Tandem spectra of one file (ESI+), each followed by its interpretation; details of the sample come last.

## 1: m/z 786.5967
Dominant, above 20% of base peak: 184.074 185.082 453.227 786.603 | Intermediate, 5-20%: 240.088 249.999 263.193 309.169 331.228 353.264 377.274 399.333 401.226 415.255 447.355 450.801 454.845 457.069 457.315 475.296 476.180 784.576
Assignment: Lipid: PC 36:2 (C44H84NO8P, [M+H]+). Sum composition; the individual chains are not resolved. RT = 8.3 min.
Peak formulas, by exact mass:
  184.074 C5H15NO4P+
  185.082 C9H13O4+
  309.169 C17H25O5+
  331.228 C21H31O3+
  786.603 C44H85NO8P+ precursor

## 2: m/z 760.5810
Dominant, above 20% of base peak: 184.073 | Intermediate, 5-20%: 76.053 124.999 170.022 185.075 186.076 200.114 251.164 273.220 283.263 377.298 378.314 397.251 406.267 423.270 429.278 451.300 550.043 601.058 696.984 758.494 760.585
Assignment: phosphatidylcholine; PC 34:1; C42H82NO8P; [M+H]+. Sum composition; the individual chains are not resolved. RT = 8.8 min.
Peak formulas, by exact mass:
  124.999 C2H6O4P+
  170.022 C3H9NO5P+
  184.073 C5H15NO4P+
  251.164 C15H23O3+
  273.220 C19H29O+
  283.263 C18H35O2+
  429.278 C23H42O5P+
  760.585 C42H83NO8P+ precursor

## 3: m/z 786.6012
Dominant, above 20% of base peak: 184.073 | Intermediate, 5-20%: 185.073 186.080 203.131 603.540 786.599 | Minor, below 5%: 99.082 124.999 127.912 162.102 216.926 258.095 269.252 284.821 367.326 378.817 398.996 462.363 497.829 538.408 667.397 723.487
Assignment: Fragments are those of a phosphatidylcholine. Mass fits PC 36:2, C44H84NO8P, as [M+H]+. Sum composition; the individual chains are not resolved. RT = 9.4 min.
Peak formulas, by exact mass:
  184.073 C5H15NO4P+
  786.599 C44H85NO8P+ precursor

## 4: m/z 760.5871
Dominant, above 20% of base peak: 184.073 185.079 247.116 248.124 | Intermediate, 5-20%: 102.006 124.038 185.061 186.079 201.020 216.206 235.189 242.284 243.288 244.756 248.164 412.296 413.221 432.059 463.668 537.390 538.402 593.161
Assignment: Level 3: PC 34:1 | C42H82NO8P | [M+H]+. Only the total of carbons and double bonds is known. RT = 13.3 min.
Peak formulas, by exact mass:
  184.073 C5H15NO4P+
  235.189 C12H27O4+
  242.284 C16H36N+
  248.164 C15H22NO2+
  412.296 C23H43NO3P+
  537.390 C28H58O7P+

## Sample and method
Organism or sample type: Mus musculus
Mass spectrometer: maXis
Extract: ethanol-water (9:1)
Method: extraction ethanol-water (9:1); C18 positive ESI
Sex: female
Health: healthy
Genotype: specific pathogen free
Title: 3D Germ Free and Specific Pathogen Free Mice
